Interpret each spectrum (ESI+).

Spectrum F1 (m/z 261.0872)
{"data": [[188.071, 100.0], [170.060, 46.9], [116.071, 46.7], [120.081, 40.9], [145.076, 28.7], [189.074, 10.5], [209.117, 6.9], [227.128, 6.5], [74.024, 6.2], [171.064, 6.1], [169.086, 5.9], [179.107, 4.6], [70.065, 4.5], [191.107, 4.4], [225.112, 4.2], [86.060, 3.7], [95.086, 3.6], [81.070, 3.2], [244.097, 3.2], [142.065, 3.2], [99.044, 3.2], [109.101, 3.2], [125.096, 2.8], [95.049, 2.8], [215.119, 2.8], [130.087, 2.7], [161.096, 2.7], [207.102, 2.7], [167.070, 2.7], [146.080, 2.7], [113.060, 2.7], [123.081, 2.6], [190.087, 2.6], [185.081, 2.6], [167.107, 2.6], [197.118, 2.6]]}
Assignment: C13H13N2O4+; most likely C13H12N2O4 as [M+H]+. No structure assigned. Eluted at 122 s.
Chance of each structure for C13H12N2O4 [M+H]+: 0.49 O=C(O)C1Cc2c([nH]c3ccccc23)C(C(=O)O)N1; 0.51 something else
Peaks: m/z 188.071 C11H10NO2+ (loss of C2H3NO2); m/z 170.060 C11H8NO+ (loss of C2H5NO3); m/z 145.076 C9H9N2+ (loss of C4H4O4); m/z 120.081 C8H10N+ (loss of C5H3NO4); m/z 74.024 C2H4NO2+ (loss of C11H9NO2); m/z 70.065 C4H8N+ (loss of C9H5NO4)

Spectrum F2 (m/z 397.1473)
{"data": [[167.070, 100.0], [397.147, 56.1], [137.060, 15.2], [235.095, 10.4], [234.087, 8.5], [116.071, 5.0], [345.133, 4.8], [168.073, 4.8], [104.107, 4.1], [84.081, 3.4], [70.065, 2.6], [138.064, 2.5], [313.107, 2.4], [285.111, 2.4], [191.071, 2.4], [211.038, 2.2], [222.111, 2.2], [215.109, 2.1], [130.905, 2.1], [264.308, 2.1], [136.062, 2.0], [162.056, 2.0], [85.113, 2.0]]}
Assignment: C17H26NaO9+; most likely C17H26O9 as [M+Na]+. No structure assigned. Eluted at 131 s.
Chance of each structure for C17H26O9 [M+Na]+: 0.41 Dihydrosyringin, COc1cc(CCCO)cc(OC)c1OC1OC(CO)C(O)C(O)C1O; 0.59 something else
Peaks: m/z 397.147 precursor; m/z 235.095 C11H16NaO4+ (loss of C6H10O5); m/z 167.070 C9H11O3+; m/z 137.060 C8H9O2+

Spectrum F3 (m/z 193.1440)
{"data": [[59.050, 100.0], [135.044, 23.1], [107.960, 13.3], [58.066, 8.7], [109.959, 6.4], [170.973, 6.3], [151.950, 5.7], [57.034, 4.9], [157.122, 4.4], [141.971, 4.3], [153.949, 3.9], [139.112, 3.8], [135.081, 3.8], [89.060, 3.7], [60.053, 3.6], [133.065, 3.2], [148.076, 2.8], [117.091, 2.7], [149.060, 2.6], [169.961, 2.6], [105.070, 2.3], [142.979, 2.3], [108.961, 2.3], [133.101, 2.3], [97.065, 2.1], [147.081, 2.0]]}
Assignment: C9H21O4+; most likely C9H20O4 as [M+H]+. No structure assigned. Class: Organooxygen compounds. Eluted at 132 s.
Chance of each structure for C9H20O4 [M+H]+: 0.34 2-[2-(2-hydroxypropoxy)propoxy]propan-1-ol, CC(O)COC(C)COC(C)CO; 0.28 3-[3-(3-hydroxypropoxy)propoxy]propan-1-ol, OCCCOCCCOCCCO; 0.05 1-[2-(2-hydroxypropoxy)propoxy]propan-2-ol, CC(O)COCC(C)OCC(C)O; 0.33 something else
Peaks: m/z 157.122 C9H17O2+ (loss of 2 H2O); m/z 59.050 C3H7O+ (loss of C6H14O3); m/z 57.034 C3H5O+ (loss of C6H16O3)

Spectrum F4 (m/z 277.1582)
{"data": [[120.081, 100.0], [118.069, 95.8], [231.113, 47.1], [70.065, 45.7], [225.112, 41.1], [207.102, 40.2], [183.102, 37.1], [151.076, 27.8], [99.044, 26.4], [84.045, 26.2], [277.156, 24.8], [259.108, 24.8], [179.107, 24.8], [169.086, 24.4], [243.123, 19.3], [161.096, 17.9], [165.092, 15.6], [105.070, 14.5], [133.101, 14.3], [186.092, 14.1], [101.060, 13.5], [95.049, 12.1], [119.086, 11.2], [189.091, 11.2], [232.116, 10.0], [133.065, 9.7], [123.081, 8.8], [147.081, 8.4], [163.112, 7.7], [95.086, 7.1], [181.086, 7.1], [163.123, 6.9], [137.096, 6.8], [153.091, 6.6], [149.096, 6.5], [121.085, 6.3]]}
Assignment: C12H25N2O3S+; most likely C12H24N2O3S as [M+H]+. No structure assigned. Class: Carboxylic acids and derivatives. Eluted at 133 s.
Peaks: m/z 277.156 precursor; m/z 183.102 C10H15O3+ (loss of C2H10N2S); m/z 179.107 C11H15O2+ (loss of CH10N2OS); m/z 169.086 C9H13O3+ (loss of C3H12N2S); m/z 165.092 C10H13O2+ (loss of C2H12N2OS); m/z 163.123 C10H15N2+ (loss of C2H10O3S); m/z 163.112 C11H15O+ (loss of CH10N2O2S); m/z 161.096 C11H13O+ (loss of CH12N2O2S); m/z 153.091 C9H13O2+ (loss of C3H12N2OS); m/z 151.076 C9H11O2+ (loss of C3H14N2OS); m/z 149.096 C10H13O+ (loss of C2H12N2O2S); m/z 147.081 C10H11O+ (loss of C2H14N2O2S); m/z 137.096 C9H13O+ (loss of C3H12N2O2S); m/z 133.101 C10H13+ (loss of C2H12N2O3S); m/z 133.065 C9H9O+ (loss of C3H16N2O2S); m/z 123.081 C8H11O+ (loss of C4H14N2O2S); m/z 120.081 C8H10N+ (loss of C4H15NO3S); m/z 119.086 C9H11+ (loss of C3H14N2O3S); m/z 118.069 C5H12NS+ (loss of C7H13NO3); m/z 105.070 C8H9+ (loss of C4H16N2O3S); m/z 101.060 C5H9O2+ (loss of C7H16N2OS); m/z 99.044 C5H7O2+ (loss of C7H18N2OS); m/z 95.086 C7H11+ (loss of C5H14N2O3S); m/z 95.049 C6H7O+ (loss of C6H18N2O2S); m/z 84.045 C4H6NO+ (loss of C8H19NO2S); m/z 70.065 C4H8N+

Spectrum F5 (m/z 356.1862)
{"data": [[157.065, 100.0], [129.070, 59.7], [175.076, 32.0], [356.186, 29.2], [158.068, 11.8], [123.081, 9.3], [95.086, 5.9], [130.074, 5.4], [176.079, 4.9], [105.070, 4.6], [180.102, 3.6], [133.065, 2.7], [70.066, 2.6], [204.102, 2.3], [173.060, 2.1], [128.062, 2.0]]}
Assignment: Composition C21H26NO4+; not identified further. Eluted at 154 s.
Peaks: m/z 356.186 precursor; m/z 175.076 C11H11O2+ (loss of C10H15NO2); m/z 157.065 C11H9O+ (loss of C10H17NO3); m/z 129.070 C10H9+; m/z 123.081 C8H11O+; m/z 105.070 C8H9+; m/z 95.086 C7H11+

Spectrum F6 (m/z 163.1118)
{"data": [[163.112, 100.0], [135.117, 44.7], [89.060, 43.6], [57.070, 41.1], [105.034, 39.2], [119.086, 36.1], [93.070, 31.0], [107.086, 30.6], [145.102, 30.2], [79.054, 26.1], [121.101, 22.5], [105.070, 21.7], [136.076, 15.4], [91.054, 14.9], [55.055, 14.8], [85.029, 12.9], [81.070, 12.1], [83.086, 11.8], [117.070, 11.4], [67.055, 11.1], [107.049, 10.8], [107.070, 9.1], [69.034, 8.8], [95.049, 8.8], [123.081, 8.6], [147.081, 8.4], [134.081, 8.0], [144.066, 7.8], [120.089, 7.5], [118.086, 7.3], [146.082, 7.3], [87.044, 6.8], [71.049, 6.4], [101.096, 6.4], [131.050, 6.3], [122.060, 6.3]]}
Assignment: Composition C11H15O+; not identified further. Eluted at 157 s.
Peaks: m/z 163.112 precursor; m/z 147.081 C10H11O+ (loss of CH4); m/z 145.102 C11H13+ (loss of H2O); m/z 135.117 C10H15+ (loss of CO); m/z 123.081 C8H11O+ (loss of C3H4); m/z 121.101 C9H13+ (loss of C2H2O); m/z 119.086 C9H11+ (loss of C2H4O); m/z 117.070 C9H9+ (loss of C2H6O); m/z 107.086 C8H11+ (loss of C3H4O); m/z 107.049 C7H7O+ (loss of C4H8); m/z 105.070 C8H9+ (loss of C3H6O); m/z 105.034 C7H5O+ (loss of C4H10); m/z 95.049 C6H7O+ (loss of C5H8); m/z 93.070 C7H9+ (loss of C4H6O); m/z 91.054 C7H7+ (loss of C4H8O); m/z 83.086 C6H11+ (loss of C5H4O); m/z 81.070 C6H9+ (loss of C5H6O); m/z 79.054 C6H7+ (loss of C5H8O); m/z 71.049 C4H7O+ (loss of C7H8); m/z 69.034 C4H5O+ (loss of C7H10); m/z 67.055 C5H7+ (loss of C6H8O); m/z 57.070 C4H9+ (loss of C7H6O); m/z 55.055 C4H7+ (loss of C7H8O)

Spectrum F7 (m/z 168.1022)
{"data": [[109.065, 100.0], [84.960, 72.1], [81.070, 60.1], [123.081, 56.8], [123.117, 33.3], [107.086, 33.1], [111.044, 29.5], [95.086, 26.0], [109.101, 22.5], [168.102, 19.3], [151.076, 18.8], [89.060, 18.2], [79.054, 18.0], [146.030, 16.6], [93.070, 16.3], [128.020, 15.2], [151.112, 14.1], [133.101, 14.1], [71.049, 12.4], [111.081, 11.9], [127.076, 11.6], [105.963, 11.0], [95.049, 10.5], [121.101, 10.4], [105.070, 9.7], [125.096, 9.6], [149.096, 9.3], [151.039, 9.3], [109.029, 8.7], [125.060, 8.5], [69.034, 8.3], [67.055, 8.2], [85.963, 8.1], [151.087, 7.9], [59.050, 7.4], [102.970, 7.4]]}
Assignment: Composition C9H14NO2+; not identified further. Eluted at 159 s.
Peaks: m/z 168.102 precursor; m/z 151.076 C9H11O2+ (loss of NH3); m/z 127.076 C7H11O2+ (loss of C2H3N); m/z 125.096 C8H13O+ (loss of HNCO); m/z 125.060 C7H9O2+ (loss of C2H5N); m/z 123.081 C8H11O+ (loss of CH3NO); m/z 111.081 C7H11O+ (loss of C2H3NO); m/z 111.044 C6H7O2+ (loss of C3H7N); m/z 109.101 C8H13+ (loss of CHNO2); m/z 109.065 C7H9O+ (loss of C2H5NO); m/z 109.029 C6H5O2+ (loss of C3H9N); m/z 107.086 C8H11+ (loss of CH3NO2); m/z 105.070 C8H9+ (loss of CH5NO2); m/z 95.086 C7H11+ (loss of C2H3NO2); m/z 95.049 C6H7O+ (loss of C3H7NO); m/z 93.070 C7H9+ (loss of C2H5NO2); m/z 81.070 C6H9+ (loss of C3H5NO2); m/z 79.054 C6H7+ (loss of C3H7NO2); m/z 71.049 C4H7O+ (loss of C5H7NO); m/z 69.034 C4H5O+ (loss of C5H9NO); m/z 67.055 C5H7+ (loss of C4H7NO2); m/z 59.050 C3H7O+ (loss of C6H7NO)

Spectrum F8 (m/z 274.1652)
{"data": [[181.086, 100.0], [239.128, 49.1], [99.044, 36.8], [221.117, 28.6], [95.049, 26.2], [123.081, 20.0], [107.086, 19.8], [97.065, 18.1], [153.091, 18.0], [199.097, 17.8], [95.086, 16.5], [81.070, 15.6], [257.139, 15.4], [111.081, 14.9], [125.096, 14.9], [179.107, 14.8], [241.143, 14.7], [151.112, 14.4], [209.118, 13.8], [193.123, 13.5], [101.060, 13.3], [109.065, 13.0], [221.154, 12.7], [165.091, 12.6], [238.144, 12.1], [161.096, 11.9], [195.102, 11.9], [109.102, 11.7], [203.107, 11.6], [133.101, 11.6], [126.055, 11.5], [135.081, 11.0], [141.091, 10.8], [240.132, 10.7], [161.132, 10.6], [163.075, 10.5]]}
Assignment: Composition C13H24NO5+; not identified further. Eluted at 163 s.
Peaks: m/z 257.139 C13H21O5+ (loss of NH3); m/z 239.128 C13H19O4+ (loss of H2O + NH3); m/z 238.144 C13H20NO3+ (loss of 2 H2O); m/z 221.117 C13H17O3+ (loss of 2 H2O + NH3); m/z 209.118 C12H17O3+ (loss of CH7NO2); m/z 203.107 C13H15O2+ (loss of H9NO3); m/z 199.097 C10H15O4+ (loss of C3H9NO); m/z 195.102 C11H15O3+ (loss of C2H9NO2); m/z 193.123 C12H17O2+ (loss of CH7NO3); m/z 181.086 C10H13O3+ (loss of C3H11NO2); m/z 179.107 C11H15O2+ (loss of C2H9NO3); m/z 165.091 C10H13O2+ (loss of C3H11NO3); m/z 163.075 C10H11O2+ (loss of C3H13NO3); m/z 161.132 C12H17+ (loss of CH7NO5); m/z 161.096 C11H13O+ (loss of C2H11NO4); m/z 153.091 C9H13O2+ (loss of C4H11NO3); m/z 151.112 C10H15O+ (loss of C3H9NO4); m/z 141.091 C8H13O2+ (loss of C5H11NO3); m/z 135.081 C9H11O+ (loss of C4H13NO4); m/z 133.101 C10H13+ (loss of C3H11NO5); m/z 125.096 C8H13O+ (loss of C5H11NO4); m/z 123.081 C8H11O+ (loss of C5H13NO4); m/z 111.081 C7H11O+ (loss of C6H13NO4); m/z 109.102 C8H13+ (loss of C5H11NO5); m/z 109.065 C7H9O+ (loss of C6H15NO4); m/z 107.086 C8H11+ (loss of C5H13NO5); m/z 101.060 C5H9O2+ (loss of C8H15NO3); m/z 99.044 C5H7O2+ (loss of C8H17NO3); m/z 97.065 C6H9O+ (loss of C7H15NO4); m/z 95.086 C7H11+ (loss of C6H13NO5); m/z 95.049 C6H7O+ (loss of C7H17NO4); m/z 81.070 C6H9+ (loss of C7H15NO5)

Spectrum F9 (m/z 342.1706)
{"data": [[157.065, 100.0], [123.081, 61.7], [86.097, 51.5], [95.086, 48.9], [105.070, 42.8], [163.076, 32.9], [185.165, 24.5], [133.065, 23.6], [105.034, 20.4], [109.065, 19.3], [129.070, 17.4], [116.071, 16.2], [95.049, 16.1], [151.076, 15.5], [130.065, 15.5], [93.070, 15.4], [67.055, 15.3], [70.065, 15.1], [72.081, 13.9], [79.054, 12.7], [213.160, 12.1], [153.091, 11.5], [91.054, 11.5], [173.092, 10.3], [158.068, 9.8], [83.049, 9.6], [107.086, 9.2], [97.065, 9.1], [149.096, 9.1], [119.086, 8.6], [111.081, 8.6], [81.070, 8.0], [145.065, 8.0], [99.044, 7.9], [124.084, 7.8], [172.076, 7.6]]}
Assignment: Composition C20H24NO4+; not identified further. Eluted at 163 s.
Peaks: m/z 172.076 C11H10NO+ (loss of C9H14O3); m/z 163.076 C10H11O2+ (loss of C10H13NO2); m/z 157.065 C11H9O+ (loss of C9H15NO3); m/z 153.091 C9H13O2+ (loss of C11H11NO2); m/z 151.076 C9H11O2+ (loss of C11H13NO2); m/z 149.096 C10H13O+ (loss of C10H11NO3); m/z 145.065 C10H9O+ (loss of C10H15NO3); m/z 133.065 C9H9O+; m/z 129.070 C10H9+; m/z 123.081 C8H11O+; m/z 119.086 C9H11+; m/z 111.081 C7H11O+; m/z 109.065 C7H9O+; m/z 107.086 C8H11+; m/z 105.070 C8H9+; m/z 105.034 C7H5O+; m/z 99.044 C5H7O2+; m/z 97.065 C6H9O+; m/z 95.086 C7H11+; m/z 95.049 C6H7O+; m/z 93.070 C7H9+; m/z 91.054 C7H7+; m/z 83.049 C5H7O+; m/z 81.070 C6H9+; m/z 79.054 C6H7+; m/z 67.055 C5H7+

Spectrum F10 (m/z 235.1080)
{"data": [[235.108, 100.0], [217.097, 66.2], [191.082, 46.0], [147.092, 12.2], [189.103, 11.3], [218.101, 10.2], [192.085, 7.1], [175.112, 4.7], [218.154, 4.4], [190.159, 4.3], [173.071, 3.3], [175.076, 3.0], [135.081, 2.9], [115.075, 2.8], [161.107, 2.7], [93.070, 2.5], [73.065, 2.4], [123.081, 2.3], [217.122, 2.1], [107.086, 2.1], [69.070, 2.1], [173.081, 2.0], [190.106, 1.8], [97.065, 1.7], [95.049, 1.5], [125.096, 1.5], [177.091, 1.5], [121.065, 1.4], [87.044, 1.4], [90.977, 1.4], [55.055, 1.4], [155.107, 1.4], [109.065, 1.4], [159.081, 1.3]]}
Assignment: Composition C12H15N2O3+; not identified further. Eluted at 168 s.
Peaks: m/z 235.108 precursor; m/z 217.097 C12H13N2O2+ (loss of H2O); m/z 191.082 C10H11N2O2+ (loss of C2H4O); m/z 189.103 C11H13N2O+ (loss of CH2O2); m/z 175.076 C11H11O2+ (loss of CH4N2O); m/z 173.071 C10H9N2O+ (loss of C2H6O2); m/z 161.107 C10H13N2+ (loss of C2H2O3); m/z 147.092 C9H11N2+ (loss of C3H4O3); m/z 135.081 C9H11O+ (loss of C3H4N2O2); m/z 115.075 C6H11O2+ (loss of C6H4N2O)

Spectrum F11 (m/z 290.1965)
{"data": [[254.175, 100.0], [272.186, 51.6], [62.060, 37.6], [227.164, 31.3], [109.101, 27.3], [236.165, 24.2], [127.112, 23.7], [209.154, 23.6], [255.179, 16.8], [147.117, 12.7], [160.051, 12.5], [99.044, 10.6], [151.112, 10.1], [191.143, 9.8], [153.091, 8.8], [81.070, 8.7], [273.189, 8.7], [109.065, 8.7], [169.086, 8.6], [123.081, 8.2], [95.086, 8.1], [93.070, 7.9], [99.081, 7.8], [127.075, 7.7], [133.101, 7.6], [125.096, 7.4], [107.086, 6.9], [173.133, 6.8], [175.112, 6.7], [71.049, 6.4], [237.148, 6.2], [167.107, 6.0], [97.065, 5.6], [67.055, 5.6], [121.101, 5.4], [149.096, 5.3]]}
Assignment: C14H28NO5+; most likely C14H27NO5 as [M+H]+. No structure assigned. Eluted at 169 s.
Peaks: m/z 272.186 C14H26NO4+ (loss of H2O); m/z 254.175 C14H24NO3+ (loss of 2 H2O); m/z 237.148 C14H21O3+ (loss of 2 H2O + NH3); m/z 236.165 C14H22NO2+ (loss of 3 H2O); m/z 227.164 C13H23O3+ (loss of CH5NO2); m/z 209.154 C13H21O2+ (loss of CH7NO3); m/z 191.143 C13H19O+ (loss of CH9NO4); m/z 175.112 C12H15O+ (loss of C2H13NO4); m/z 173.133 C13H17+ (loss of CH11NO5); m/z 153.091 C9H13O2+ (loss of C5H15NO3); m/z 151.112 C10H15O+ (loss of C4H13NO4); m/z 149.096 C10H13O+ (loss of C4H15NO4); m/z 147.117 C11H15+ (loss of C3H13NO5); m/z 133.101 C10H13+ (loss of C4H15NO5); m/z 127.112 C8H15O+ (loss of C6H13NO4); m/z 127.075 C7H11O2+ (loss of C7H17NO3); m/z 125.096 C8H13O+ (loss of C6H15NO4); m/z 123.081 C8H11O+ (loss of C6H17NO4); m/z 121.101 C9H13+ (loss of C5H15NO5); m/z 109.101 C8H13+ (loss of C6H15NO5); m/z 109.065 C7H9O+ (loss of C7H19NO4); m/z 107.086 C8H11+ (loss of C6H17NO5); m/z 99.081 C6H11O+ (loss of C8H17NO4); m/z 99.044 C5H7O2+ (loss of C9H21NO3); m/z 97.065 C6H9O+ (loss of C8H19NO4); m/z 95.086 C7H11+ (loss of C7H17NO5); m/z 93.070 C7H9+ (loss of C7H19NO5); m/z 81.070 C6H9+; m/z 71.049 C4H7O+; m/z 67.055 C5H7+; m/z 62.060 C2H8NO+

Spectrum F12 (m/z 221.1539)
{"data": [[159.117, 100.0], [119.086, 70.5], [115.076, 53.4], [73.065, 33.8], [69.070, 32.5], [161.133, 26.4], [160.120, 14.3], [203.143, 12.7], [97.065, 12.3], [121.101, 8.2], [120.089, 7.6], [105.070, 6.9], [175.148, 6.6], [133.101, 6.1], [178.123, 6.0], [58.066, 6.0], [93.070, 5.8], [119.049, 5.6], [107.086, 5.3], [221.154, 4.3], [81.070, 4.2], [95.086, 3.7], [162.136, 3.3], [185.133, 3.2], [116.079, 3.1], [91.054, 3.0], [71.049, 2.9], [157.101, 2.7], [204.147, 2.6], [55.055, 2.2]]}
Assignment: Composition C14H21O2+; not identified further. Eluted at 169 s.
Peaks: m/z 221.154 precursor; m/z 203.143 C14H19O+ (loss of H2O); m/z 175.148 C13H19+ (loss of CH2O2); m/z 161.133 C12H17+ (loss of C2H4O2); m/z 159.117 C12H15+ (loss of C2H6O2); m/z 133.101 C10H13+ (loss of C4H8O2); m/z 121.101 C9H13+ (loss of C5H8O2); m/z 119.086 C9H11+ (loss of C5H10O2); m/z 119.049 C8H7O+ (loss of C6H14O); m/z 115.076 C6H11O2+ (loss of C8H10); m/z 107.086 C8H11+ (loss of C6H10O2); m/z 105.070 C8H9+ (loss of C6H12O2); m/z 97.065 C6H9O+ (loss of C8H12O); m/z 93.070 C7H9+ (loss of C7H12O2); m/z 81.070 C6H9+ (loss of C8H12O2); m/z 73.065 C4H9O+ (loss of C10H12O); m/z 69.070 C5H9+ (loss of C9H12O2)

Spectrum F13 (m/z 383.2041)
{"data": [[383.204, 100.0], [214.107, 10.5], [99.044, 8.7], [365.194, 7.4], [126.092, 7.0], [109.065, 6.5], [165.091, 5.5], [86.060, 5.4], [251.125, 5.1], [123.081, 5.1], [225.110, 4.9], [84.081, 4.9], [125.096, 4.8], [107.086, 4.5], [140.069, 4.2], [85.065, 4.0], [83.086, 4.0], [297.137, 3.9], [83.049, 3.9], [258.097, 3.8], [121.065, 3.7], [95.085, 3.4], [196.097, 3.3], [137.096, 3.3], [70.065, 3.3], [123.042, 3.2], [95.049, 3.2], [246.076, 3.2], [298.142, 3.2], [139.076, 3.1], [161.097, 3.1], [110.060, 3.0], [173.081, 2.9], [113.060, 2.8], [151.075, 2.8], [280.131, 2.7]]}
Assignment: Ion C16H27N6O5+; neutral C16H26N6O5, RDBE 7; structure open. Eluted at 169 s.
Peaks: m/z 383.204 precursor; m/z 365.194 C16H25N6O4+ (loss of H2O); m/z 258.097 C9H14N4O5+•; m/z 251.125 C10H15N6O2+ (loss of C6H12O3); m/z 246.076 C13H12NO4+ (loss of C3H15N5O); m/z 225.110 C8H13N6O2+ (loss of C8H14O3); m/z 214.107 C10H16NO4+ (loss of C6H11N5O); m/z 196.097 C10H14NO3+ (loss of C6H13N5O2); m/z 173.081 C8H13O4+; m/z 165.091 C10H13O2+; m/z 161.097 C11H13O+; m/z 151.075 C9H11O2+; m/z 140.069 C5H8N4O+•; m/z 139.076 C8H11O2+; m/z 137.096 C9H13O+; m/z 126.092 C7H12NO+; m/z 125.096 C8H13O+; m/z 123.081 C8H11O+; m/z 121.065 C8H9O+; m/z 113.060 C6H9O2+; m/z 110.060 C6H8NO+; m/z 109.065 C7H9O+; m/z 107.086 C8H11+; m/z 99.044 C5H7O2+; m/z 95.085 C7H11+; m/z 95.049 C6H7O+; m/z 86.060 C4H8NO+; m/z 85.065 C5H9O+; m/z 84.081 C5H10N+; m/z 83.086 C6H11+; m/z 83.049 C5H7O+; m/z 70.065 C4H8N+

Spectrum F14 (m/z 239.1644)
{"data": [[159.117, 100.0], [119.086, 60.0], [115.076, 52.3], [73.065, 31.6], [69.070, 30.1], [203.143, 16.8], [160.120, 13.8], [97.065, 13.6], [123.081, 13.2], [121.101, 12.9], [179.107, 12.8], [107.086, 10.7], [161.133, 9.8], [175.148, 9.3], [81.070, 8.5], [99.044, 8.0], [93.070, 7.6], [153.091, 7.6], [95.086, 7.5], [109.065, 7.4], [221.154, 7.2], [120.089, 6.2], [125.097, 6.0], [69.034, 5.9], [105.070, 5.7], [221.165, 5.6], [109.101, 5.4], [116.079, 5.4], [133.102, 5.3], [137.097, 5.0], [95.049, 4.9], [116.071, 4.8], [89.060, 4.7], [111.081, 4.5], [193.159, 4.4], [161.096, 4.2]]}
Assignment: Composition C14H23O3+; not identified further. Eluted at 169 s.
Peaks: m/z 221.154 C14H21O2+ (loss of H2O); m/z 203.143 C14H19O+ (loss of 2 H2O); m/z 193.159 C13H21O+ (loss of CH2O2); m/z 179.107 C11H15O2+ (loss of C3H8O); m/z 175.148 C13H19+ (loss of CH2O2 + H2O); m/z 161.133 C12H17+ (loss of C2H6O3); m/z 161.096 C11H13O+ (loss of C3H10O2); m/z 159.117 C12H15+ (loss of C2H8O3); m/z 153.091 C9H13O2+ (loss of C5H10O); m/z 137.097 C9H13O+ (loss of C5H10O2); m/z 133.102 C10H13+ (loss of C4H10O3); m/z 125.097 C8H13O+ (loss of C6H10O2); m/z 123.081 C8H11O+ (loss of C6H12O2); m/z 121.101 C9H13+ (loss of C5H10O3); m/z 119.086 C9H11+ (loss of C5H12O3); m/z 115.076 C6H11O2+ (loss of C8H12O); m/z 111.081 C7H11O+ (loss of C7H12O2); m/z 109.101 C8H13+ (loss of C6H10O3); m/z 109.065 C7H9O+ (loss of C7H14O2); m/z 107.086 C8H11+ (loss of C6H12O3); m/z 105.070 C8H9+ (loss of C6H14O3); m/z 99.044 C5H7O2+ (loss of C9H16O); m/z 97.065 C6H9O+ (loss of C8H14O2); m/z 95.086 C7H11+ (loss of C7H12O3); m/z 95.049 C6H7O+ (loss of C8H16O2); m/z 93.070 C7H9+ (loss of C7H14O3); m/z 81.070 C6H9+ (loss of C8H14O3); m/z 73.065 C4H9O+ (loss of C10H14O2); m/z 69.070 C5H9+ (loss of C9H14O3); m/z 69.034 C4H5O+ (loss of C10H18O2)

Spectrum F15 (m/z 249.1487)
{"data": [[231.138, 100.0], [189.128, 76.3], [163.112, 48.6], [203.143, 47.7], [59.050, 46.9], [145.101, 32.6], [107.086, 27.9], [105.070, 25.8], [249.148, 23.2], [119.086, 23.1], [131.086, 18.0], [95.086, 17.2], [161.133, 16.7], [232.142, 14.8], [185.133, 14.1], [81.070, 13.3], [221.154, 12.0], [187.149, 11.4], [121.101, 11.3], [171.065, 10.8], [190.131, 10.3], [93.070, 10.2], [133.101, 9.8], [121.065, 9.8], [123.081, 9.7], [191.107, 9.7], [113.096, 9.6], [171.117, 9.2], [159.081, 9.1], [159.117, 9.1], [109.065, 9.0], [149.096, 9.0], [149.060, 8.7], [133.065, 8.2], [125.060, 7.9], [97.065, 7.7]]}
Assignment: Composition C15H21O3+; not identified further. Eluted at 170 s.
Peaks: m/z 249.148 precursor; m/z 231.138 C15H19O2+ (loss of H2O); m/z 221.154 C14H21O2+ (loss of CO); m/z 203.143 C14H19O+ (loss of CH2O2); m/z 191.107 C12H15O2+ (loss of C3H6O); m/z 189.128 C13H17O+ (loss of C2H4O2); m/z 187.149 C14H19+ (loss of CH2O3); m/z 185.133 C14H17+ (loss of CH2O2 + H2O); m/z 171.117 C13H15+ (loss of C2H6O3); m/z 163.112 C11H15O+ (loss of C4H6O2); m/z 161.133 C12H17+ (loss of C3H4O3); m/z 159.117 C12H15+ (loss of C3H6O3); m/z 159.081 C11H11O+ (loss of C4H10O2); m/z 149.096 C10H13O+ (loss of C5H8O2); m/z 149.060 C9H9O2+ (loss of C6H12O); m/z 145.101 C11H13+ (loss of C4H8O3); m/z 133.101 C10H13+ (loss of C5H8O3); m/z 133.065 C9H9O+ (loss of C6H12O2); m/z 131.086 C10H11+ (loss of C5H10O3); m/z 125.060 C7H9O2+ (loss of C8H12O); m/z 123.081 C8H11O+ (loss of C7H10O2); m/z 121.101 C9H13+ (loss of C6H8O3); m/z 121.065 C8H9O+ (loss of C7H12O2); m/z 119.086 C9H11+ (loss of C6H10O3); m/z 113.096 C7H13O+ (loss of C8H8O2); m/z 109.065 C7H9O+ (loss of C8H12O2); m/z 107.086 C8H11+ (loss of C7H10O3); m/z 105.070 C8H9+ (loss of C7H12O3); m/z 97.065 C6H9O+ (loss of C9H12O2); m/z 95.086 C7H11+ (loss of C8H10O3); m/z 93.070 C7H9+ (loss of C8H12O3); m/z 81.070 C6H9+ (loss of C9H12O3); m/z 59.050 C3H7O+ (loss of C12H14O2)

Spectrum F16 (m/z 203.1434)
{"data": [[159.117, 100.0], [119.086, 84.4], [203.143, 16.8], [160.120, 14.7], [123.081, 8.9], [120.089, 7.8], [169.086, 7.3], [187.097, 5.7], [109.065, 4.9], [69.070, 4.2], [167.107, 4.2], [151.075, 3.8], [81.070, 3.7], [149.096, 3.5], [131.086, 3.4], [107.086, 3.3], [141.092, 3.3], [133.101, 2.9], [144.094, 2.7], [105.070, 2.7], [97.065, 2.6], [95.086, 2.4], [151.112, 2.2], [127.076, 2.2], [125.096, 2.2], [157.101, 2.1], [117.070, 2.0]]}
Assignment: Composition C14H19O+; not identified further. Possibly an in-source product of F14. Eluted at 171 s.
Peaks: m/z 203.143 precursor; m/z 159.117 C12H15+ (loss of C2H4O); m/z 123.081 C8H11O+ (loss of C6H8); m/z 119.086 C9H11+ (loss of C5H8O); m/z 109.065 C7H9O+ (loss of C7H10); m/z 69.070 C5H9+ (loss of C9H10O)

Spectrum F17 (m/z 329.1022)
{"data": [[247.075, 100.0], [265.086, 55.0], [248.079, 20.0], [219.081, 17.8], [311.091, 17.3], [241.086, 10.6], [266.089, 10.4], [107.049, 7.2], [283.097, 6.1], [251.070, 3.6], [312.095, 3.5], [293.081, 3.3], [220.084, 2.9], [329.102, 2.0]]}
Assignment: C18H17O6+; most likely C18H16O6 as [M+H]+. No structure assigned. Eluted at 172 s.
Chance of each structure for C18H16O6 [M+H]+: 0.31 2,4-bis(4-hydroxyphenyl)cyclobutane-1,3-dicarboxylic acid, O=C(O)C1C(c2ccc(O)cc2)C(C(=O)O)C1c1ccc(O)cc1; 0.04 2,4-bis(3-hydroxyphenyl)cyclobutane-1,3-dicarboxylic acid, O=C(O)C1C(c2cccc(O)c2)C(C(=O)O)C1c1cccc(O)c1; 0.65 something else
Peaks: m/z 329.102 precursor; m/z 311.091 C18H15O5+ (loss of H2O); m/z 283.097 C17H15O4+ (loss of CH2O2); m/z 265.086 C17H13O3+ (loss of CH2O2 + H2O); m/z 247.075 C17H11O2+ (loss of CH6O4); m/z 241.086 C15H13O3+ (loss of C3H4O3); m/z 219.081 C16H11O+ (loss of C2H6O5); m/z 107.049 C7H7O+

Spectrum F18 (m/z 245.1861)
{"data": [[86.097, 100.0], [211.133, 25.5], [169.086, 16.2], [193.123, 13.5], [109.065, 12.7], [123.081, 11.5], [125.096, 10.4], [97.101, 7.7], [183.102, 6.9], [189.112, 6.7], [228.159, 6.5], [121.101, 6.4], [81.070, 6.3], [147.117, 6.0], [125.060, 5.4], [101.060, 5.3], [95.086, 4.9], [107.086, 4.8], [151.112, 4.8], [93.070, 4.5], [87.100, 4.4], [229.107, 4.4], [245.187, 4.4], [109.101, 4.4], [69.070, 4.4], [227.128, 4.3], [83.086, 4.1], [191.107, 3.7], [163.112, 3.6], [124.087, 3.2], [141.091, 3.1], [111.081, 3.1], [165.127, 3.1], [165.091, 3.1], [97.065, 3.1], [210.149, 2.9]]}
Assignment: C12H25N2O3+; most likely C12H24N2O3 as [M+H]+. No structure assigned. Class: Carboxylic acids and derivatives. Eluted at 174 s.
Chance of each structure for C12H24N2O3 [M+H]+: 0.08 Leucylleucine, CC(C)CC(N)C(=O)NC(CC(C)C)C(=O)O; 0.07 H-Leu-Ile-OH, CCC(C)C(NC(=O)C(N)CC(C)C)C(=O)O; 0.04 Isoleucylisoleucine, CCC(C)C(N)C(=O)NC(C(=O)O)C(C)CC; 0.81 something else
Peaks: m/z 245.187 precursor; m/z 228.159 C12H22NO3+ (loss of NH3); m/z 151.112 C10H15O+ (loss of C2H10N2O2); m/z 147.117 C11H15+ (loss of CH10N2O3); m/z 125.096 C8H13O+ (loss of C4H12N2O2); m/z 125.060 C7H9O2+ (loss of C5H16N2O); m/z 123.081 C8H11O+ (loss of C4H14N2O2); m/z 121.101 C9H13+ (loss of C3H12N2O3); m/z 109.101 C8H13+ (loss of C4H12N2O3); m/z 109.065 C7H9O+ (loss of C5H16N2O2); m/z 107.086 C8H11+ (loss of C4H14N2O3); m/z 101.060 C5H9O2+ (loss of C7H16N2O); m/z 97.101 C7H13+ (loss of C5H12N2O3); m/z 95.086 C7H11+ (loss of C5H14N2O3); m/z 93.070 C7H9+ (loss of C5H16N2O3); m/z 86.097 C5H12N+ (loss of C7H13NO3); m/z 83.086 C6H11+ (loss of C6H14N2O3); m/z 81.070 C6H9+ (loss of C6H16N2O3); m/z 69.070 C5H9+ (loss of C7H16N2O3)

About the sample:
Sample origin: Homo sapiens
Mass spectrometer: Q Exactive
Study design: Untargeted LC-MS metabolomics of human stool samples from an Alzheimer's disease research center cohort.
Sample: material: stool
Study: U19 Stanford ADRC Samples
